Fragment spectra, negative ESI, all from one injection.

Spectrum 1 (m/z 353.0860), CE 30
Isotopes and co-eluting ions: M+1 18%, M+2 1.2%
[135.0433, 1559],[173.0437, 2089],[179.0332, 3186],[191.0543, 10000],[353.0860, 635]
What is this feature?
Level 2: Chlorogenic Acid | C16H18O9 | [M-H]- | O=C(C=Cc1ccc(O)c(O)c1)OC1CC(O)(C(=O)O)CC(O)C1O Ambiguous: Cryptochlorogenic acid (O=C(C=Cc1ccc(O)c(O)c1)OC1C(O)CC(O)(C(=O)O)CC1O) fits too. Class: Organic oxygen compounds > Organooxygen compounds. RT = 0.4 min.
Peak formulas, by exact mass: 353.0860 = precursor; 191.0543 = C7H11O6-; 179.0332 = C9H7O4-; 173.0437 = C7H9O5-; 135.0433 = C8H7O2-

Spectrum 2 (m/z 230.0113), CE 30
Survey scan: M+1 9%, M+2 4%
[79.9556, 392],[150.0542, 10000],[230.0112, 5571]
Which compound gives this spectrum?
Best structure, with high confidence: Paracetamol sulfate, CC(=O)Nc1ccc(OS(=O)(=O)O)cc1 (C8H9NO5S, [M-H]-). RT = 0.4 min.
Candidates for C8H9NO5S [M-H]-, with the chance of each: Paracetamol sulfate, CC(=O)Nc1ccc(OS(=O)(=O)O)cc1 (96%); other (4%)
Peak formulas, by exact mass: 230.0112 = precursor; 150.0542 = C8H8NO2- (piece *Oc1ccc(NC(C)=O)cc1)

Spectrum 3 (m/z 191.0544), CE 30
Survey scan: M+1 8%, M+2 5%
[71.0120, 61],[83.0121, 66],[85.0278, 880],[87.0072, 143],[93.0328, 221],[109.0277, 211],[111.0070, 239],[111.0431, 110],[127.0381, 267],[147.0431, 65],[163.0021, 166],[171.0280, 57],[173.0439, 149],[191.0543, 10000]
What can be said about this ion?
C7H12O6, seen as [M-H]-. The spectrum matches Quinic acid, O=C(O)C1(O)CC(O)C(O)C(O)C1 (MSI level 2). (Organooxygen compounds) May be an in-source fragment of scan 1. RT = 0.4 min.
Peak formulas, by exact mass: 191.0543 = precursor; 173.0439 = C7H9O5-; 127.0381 = C6H7O3-; 109.0277 = C6H5O2-; 93.0328 = C6H5O-; 87.0072 = C3H3O3-; 85.0278 = C4H5O2-

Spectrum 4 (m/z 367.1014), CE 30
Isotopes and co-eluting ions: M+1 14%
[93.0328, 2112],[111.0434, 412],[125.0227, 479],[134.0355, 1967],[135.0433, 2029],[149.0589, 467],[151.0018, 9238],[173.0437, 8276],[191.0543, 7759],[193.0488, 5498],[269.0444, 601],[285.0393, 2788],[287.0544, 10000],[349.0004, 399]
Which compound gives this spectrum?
3-O-Feruloylquinic acid, COc1cc(C=CC(=O)OC2CC(O)(C(=O)O)CC(O)C2O)ccc1O or a close isomer (C17H20O9, [M-H]-). Class: Organooxygen compounds. RT = 0.4 min.
Candidates for C17H20O9 [M-H]-, with the chance of each: 3-O-Feruloylquinic acid, COc1cc(C=CC(=O)OC2CC(O)(C(=O)O)CC(O)C2O)ccc1O (48%); 4-Feruloylquinic acid, COc1cc(C=CC(=O)OC2C(O)CC(O)(C(=O)O)CC2O)ccc1O (7%); COc1ccc(C=CC(=O)OC2CC(O)(C(=O)O)CC(O)C2O)cc1O (7%); COc1ccc(C=CC(=O)OC2C(O)CC(O)(C(=O)O)CC2O)cc1O (4%); other (34%)
Peak formulas, by exact mass: 287.0544 = C15H11O6-; 285.0393 = C15H9O6-; 269.0444 = C15H9O5-; 193.0488 = C10H9O4-; 191.0543 = C7H11O6-; 173.0437 = C7H9O5-; 149.0589 = C9H9O2-; 135.0433 = C8H7O2-; 134.0355 = C8H6O2-•; 125.0227 = C6H5O3-; 111.0434 = C6H7O2-; 93.0328 = C6H5O-

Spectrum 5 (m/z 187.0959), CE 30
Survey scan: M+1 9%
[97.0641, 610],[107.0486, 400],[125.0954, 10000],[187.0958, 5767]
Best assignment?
Azelaic acid, C9H16O4, [M-H]-, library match (level 2). SMILES OC(=O)CCCCCCCC(=O)O Lipid shorthand: FA 9:1;O2. Class: Lipids and lipid-like molecules / Fatty Acyls. RT = 0.4 min.
Peak formulas, by exact mass: 187.0958 = precursor; 125.0954 = C8H13O-; 97.0641 = C6H9O-

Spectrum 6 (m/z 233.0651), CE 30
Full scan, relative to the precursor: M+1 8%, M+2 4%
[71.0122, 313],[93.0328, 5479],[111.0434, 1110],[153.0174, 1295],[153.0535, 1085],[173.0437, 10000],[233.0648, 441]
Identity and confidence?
Tentative composition C9H13O7-. RT = 0.4 min.
Peak formulas, by exact mass: 233.0648 = precursor; 173.0437 = C7H9O5-; 153.0535 = C8H9O3-; 153.0174 = C7H5O4-; 111.0434 = C6H7O2-; 93.0328 = C6H5O-

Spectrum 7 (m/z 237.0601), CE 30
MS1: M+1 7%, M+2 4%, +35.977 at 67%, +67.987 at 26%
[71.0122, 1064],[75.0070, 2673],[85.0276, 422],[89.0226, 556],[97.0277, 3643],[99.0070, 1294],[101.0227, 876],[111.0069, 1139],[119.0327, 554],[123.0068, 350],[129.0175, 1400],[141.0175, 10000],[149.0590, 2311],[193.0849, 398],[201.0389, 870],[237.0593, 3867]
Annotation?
The ion is C8H13O8-. RT = 0.4 min.
Peak formulas, by exact mass: 237.0593 = precursor; 201.0389 = C8H9O6-; 141.0175 = C6H5O4-; 129.0175 = C5H5O4-; 111.0069 = C5H3O3-; 101.0227 = C4H5O3-; 99.0070 = C4H3O3-; 97.0277 = C5H5O2-; 71.0122 = C3H3O2-

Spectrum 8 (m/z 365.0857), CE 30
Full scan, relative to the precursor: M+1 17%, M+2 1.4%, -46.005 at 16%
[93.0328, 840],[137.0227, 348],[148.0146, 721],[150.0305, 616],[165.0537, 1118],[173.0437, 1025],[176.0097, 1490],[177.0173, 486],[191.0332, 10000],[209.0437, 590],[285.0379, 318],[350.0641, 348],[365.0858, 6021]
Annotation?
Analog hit: 3-O-Feruloylquinic acid | COc1cc(C=CC(=O)OC2CC(O)(C(=O)O)CC(O)C2O)ccc1O | [M-H-H2O]- | delta +15.9949 | +O. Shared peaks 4, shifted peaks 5. Ion formula C17H17O9-. Reads as an extra oxygen (hydroxylated or oxidized form). RT = 0.4 min.
Peak formulas, by exact mass: 365.0858 = precursor; 209.0437 = C10H9O5-; 191.0332 = C10H7O4-; 173.0437 = C7H9O5-; 165.0537 = C9H9O3-; 137.0227 = C7H5O3-; 93.0328 = C6H5O-

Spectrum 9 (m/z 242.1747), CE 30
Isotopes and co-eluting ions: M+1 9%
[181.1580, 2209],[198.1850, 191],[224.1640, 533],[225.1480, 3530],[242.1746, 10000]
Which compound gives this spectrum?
Likely formula C13H25NO3 ([M-H]-, ion C13H24NO3-). Class: Fatty Acyls. RT = 0.4 min.
Candidates for C13H25NO3 [M-H]-, with the chance of each: 13-amino-13-oxotridecanoic acid, NC(=O)CCCCCCCCCCCC(=O)O (in silico) (17%); other (83%)
Peak formulas, by exact mass: 242.1746 = precursor; 225.1480 = C13H21O3-; 224.1640 = C13H22NO2-; 198.1850 = C12H24NO-; 181.1580 = C12H21O-

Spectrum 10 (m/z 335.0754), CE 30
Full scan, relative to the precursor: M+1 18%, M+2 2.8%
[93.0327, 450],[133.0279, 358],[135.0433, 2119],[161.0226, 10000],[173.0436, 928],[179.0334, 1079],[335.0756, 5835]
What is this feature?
Tentative composition C16H15O8-. Class: Cinnamic acids and derivatives. RT = 0.4 min.
Peak formulas, by exact mass: 335.0756 = precursor; 179.0334 = C9H7O4-; 173.0436 = C7H9O5-; 161.0226 = C9H5O3-; 135.0433 = C8H7O2-

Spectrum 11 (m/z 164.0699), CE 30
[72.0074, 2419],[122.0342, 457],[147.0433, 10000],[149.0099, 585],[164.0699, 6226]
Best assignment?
Best structure, with high confidence: Phenylalanine, NC(Cc1ccccc1)C(=O)O (C9H11NO2, [M-H]-). Class: Carboxylic acids and derivatives. RT = 0.5 min.
Candidates for C9H11NO2 [M-H]-, with the chance of each: Phenylalanine, NC(Cc1ccccc1)C(=O)O (97%); other (3%)
Peak formulas, by exact mass: 164.0699 = precursor; 147.0433 = C9H7O2-

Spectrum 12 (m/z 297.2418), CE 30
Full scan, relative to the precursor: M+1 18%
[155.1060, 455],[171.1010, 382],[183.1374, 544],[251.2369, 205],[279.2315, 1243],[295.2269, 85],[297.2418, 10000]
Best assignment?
The ion is C18H33O3-. Class: Fatty Acyls. RT = 0.8 min.
Peak formulas, by exact mass: 297.2418 = precursor; 279.2315 = C18H31O2-; 251.2369 = C17H31O-; 183.1374 = C11H19O2-; 171.1010 = C9H15O3-; 155.1060 = C9H15O2-

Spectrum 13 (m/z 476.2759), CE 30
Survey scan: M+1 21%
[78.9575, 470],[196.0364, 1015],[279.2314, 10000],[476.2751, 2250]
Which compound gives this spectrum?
lysophosphatidylethanolamine; LPE 18:2; C23H44NO7P; [M-H]-. RT = 1.2 min.
Peak formulas, by exact mass: 476.2751 = precursor; 279.2314 = C18H31O2-; 196.0364 = C5H11NO5P-; 78.9575 = O3P-

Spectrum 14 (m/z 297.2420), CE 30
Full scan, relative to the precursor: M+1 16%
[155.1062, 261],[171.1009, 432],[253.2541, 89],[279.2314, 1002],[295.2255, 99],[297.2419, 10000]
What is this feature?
The ion is C18H33O3-. Class: Fatty Acyls. RT = 1.2 min.
Peak formulas, by exact mass: 297.2419 = precursor; 279.2314 = C18H31O2-; 253.2541 = C17H33O-; 171.1009 = C9H15O3-; 155.1062 = C9H15O2-

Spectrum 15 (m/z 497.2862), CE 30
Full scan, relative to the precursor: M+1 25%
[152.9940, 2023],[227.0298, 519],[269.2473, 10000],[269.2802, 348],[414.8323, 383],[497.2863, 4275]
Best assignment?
Lipid: LPG 17:0 (C23H47O9P, [M-H]-). RT = 1.3 min.
Peak formulas, by exact mass: 497.2863 = precursor; 269.2473 = C17H33O2-; 227.0298 = C6H12O7P-; 152.9940 = C3H6O5P-

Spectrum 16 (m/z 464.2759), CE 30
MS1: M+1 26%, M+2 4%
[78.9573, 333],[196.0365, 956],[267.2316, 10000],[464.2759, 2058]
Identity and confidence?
[M-H]- of LPE 17:1, C22H44NO7P (rule-based lipid annotation). RT = 1.3 min.
Peak formulas, by exact mass: 464.2759 = precursor; 267.2316 = C17H31O2-; 196.0365 = C5H11NO5P-

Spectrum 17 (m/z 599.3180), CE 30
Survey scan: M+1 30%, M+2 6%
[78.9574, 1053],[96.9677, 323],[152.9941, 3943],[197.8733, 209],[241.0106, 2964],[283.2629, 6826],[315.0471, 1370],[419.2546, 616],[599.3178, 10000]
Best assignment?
Level 3: LPI 18:0 | C27H53O12P | [M-H]-. The spectrum gives chain length, not branching or attachment site. RT = 1.4 min.
Peak formulas, by exact mass: 599.3178 = precursor; 419.2546 = C21H40O6P-; 283.2629 = C18H35O2-; 241.0106 = C6H10O8P-; 152.9941 = C3H6O5P-; 78.9574 = O3P-

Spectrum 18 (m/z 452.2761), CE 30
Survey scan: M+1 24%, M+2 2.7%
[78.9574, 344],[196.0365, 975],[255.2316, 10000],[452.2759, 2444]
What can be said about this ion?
[M-H]- of LPE 16:0, C21H44NO7P (rule-based lipid annotation). RT = 1.4 min.
Peak formulas, by exact mass: 452.2759 = precursor; 255.2316 = C16H31O2-; 196.0365 = C5H11NO5P-

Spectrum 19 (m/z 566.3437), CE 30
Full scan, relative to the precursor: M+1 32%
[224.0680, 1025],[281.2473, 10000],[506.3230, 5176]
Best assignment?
Lipid: LPC 18:1 (C26H52NO7P, [M+HCOO]-). RT = 1.6 min.
Peak formulas, by exact mass: 506.3230 = C25H49NO7P-; 281.2473 = C18H33O2-; 224.0680 = C7H15NO5P-

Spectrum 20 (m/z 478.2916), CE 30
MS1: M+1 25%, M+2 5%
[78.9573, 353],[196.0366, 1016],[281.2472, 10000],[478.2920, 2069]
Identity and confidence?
Lipid: LPE 18:1 (C23H46NO7P, [M-H]-). Double-bond position and branching are not determined. RT = 1.6 min.
Peak formulas, by exact mass: 478.2920 = precursor; 281.2472 = C18H33O2-; 196.0366 = C5H11NO5P-

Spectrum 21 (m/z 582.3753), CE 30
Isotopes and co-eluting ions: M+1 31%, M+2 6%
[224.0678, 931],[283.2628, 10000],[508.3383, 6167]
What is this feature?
LPC 18:0, C26H54NO7P, [M+CH3COO]- (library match). Belongs to lysophosphatidylcholine. RT = 2.2 min.
Peak formulas, by exact mass: 508.3383 = C25H51NO7P-; 283.2628 = C18H35O2-; 224.0678 = C7H15NO5P-

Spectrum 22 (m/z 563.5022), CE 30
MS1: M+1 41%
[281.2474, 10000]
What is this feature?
The ion is C36H67O4-. Another ion of the same compound would help confirm this. RT = 2.6 min.
Peak formulas, by exact mass: 281.2474 = C18H33O2-

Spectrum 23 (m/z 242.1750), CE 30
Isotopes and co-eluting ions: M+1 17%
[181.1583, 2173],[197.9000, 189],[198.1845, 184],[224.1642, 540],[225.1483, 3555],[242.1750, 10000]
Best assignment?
Likely formula C13H25NO3 ([M-H]-, ion C13H24NO3-). Class: Fatty Acyls. RT = 2.9 min.
Candidates for C13H25NO3 [M-H]-, with the chance of each: 13-amino-13-oxotridecanoic acid, NC(=O)CCCCCCCCCCCC(=O)O (in silico) (17%); other (83%)
Peak formulas, by exact mass: 242.1750 = precursor; 225.1483 = C13H21O3-; 224.1642 = C13H22NO2-; 198.1845 = C12H24NO-; 181.1583 = C12H21O-

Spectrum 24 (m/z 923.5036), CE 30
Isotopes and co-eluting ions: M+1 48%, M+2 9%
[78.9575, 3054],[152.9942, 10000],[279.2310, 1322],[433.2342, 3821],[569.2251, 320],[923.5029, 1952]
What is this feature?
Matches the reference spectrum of *OCC(O)COP(=O)(O)OCC(O)COP(=O)(O)OCC(O)CO* with * = 2 chains, 36:4 in total: C45H82O15P2, ion [M-H]-. RT = 3.1 min.
Peak formulas, by exact mass: 923.5029 = precursor; 279.2310 = C18H31O2-; 152.9942 = C3H6O5P-; 78.9575 = O3P-

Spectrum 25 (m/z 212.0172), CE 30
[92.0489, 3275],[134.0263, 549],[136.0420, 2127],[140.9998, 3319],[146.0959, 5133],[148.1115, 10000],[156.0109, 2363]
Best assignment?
No confident match or formula. RT = 3.7 min

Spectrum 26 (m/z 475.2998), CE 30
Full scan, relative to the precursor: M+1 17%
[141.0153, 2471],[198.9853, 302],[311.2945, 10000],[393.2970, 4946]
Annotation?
Unassigned. RT = 3.8 min

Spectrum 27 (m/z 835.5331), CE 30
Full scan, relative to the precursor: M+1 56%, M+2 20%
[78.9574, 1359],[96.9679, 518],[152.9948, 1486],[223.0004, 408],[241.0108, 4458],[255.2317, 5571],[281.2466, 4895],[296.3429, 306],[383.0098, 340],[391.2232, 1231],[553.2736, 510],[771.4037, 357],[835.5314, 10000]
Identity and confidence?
phosphatidylinositol; PI 16:0_18:1; C43H81O13P; [M-H]-. Chain lengths come from the fragments; sn-positions and double-bond positions are open. RT = 4.5 min.
Peak formulas, by exact mass: 835.5314 = precursor; 553.2736 = C25H46O11P-; 281.2466 = C18H33O2-; 255.2317 = C16H31O2-; 241.0108 = C6H10O8P-; 223.0004 = C6H8O7P-; 152.9948 = C3H6O5P-; 96.9679 = H2O4P-; 78.9574 = O3P-

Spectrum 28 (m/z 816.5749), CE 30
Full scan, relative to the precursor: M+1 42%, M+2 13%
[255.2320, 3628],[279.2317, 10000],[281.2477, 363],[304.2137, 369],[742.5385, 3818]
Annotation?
Fragments are those of a phosphatidylcholine. Mass fits PC 16:0_18:2, C42H80NO8P, as [M+CH3COO]-. RT = 5.1 min.
Peak formulas, by exact mass: 279.2317 = C18H31O2-; 255.2320 = C16H31O2-

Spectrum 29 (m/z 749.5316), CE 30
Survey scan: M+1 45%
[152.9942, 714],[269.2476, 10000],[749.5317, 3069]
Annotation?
Head-group and chain ions give phosphatidylglycerol (or its isomer BMP): PG 17:0_17:0, C40H79O10P, [M-H]-. RT = 5.1 min.
Peak formulas, by exact mass: 749.5317 = precursor; 269.2476 = C17H33O2-; 152.9942 = C3H6O5P-

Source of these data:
Organism: Homo sapiens
Acquired on: Thermo Q Exactive Plus Orbitrap
Time: time point 8
Method: CSH, negative mode
Material: jejunum lumen supernatant
Sample metadata: factor: Time point 8
Study: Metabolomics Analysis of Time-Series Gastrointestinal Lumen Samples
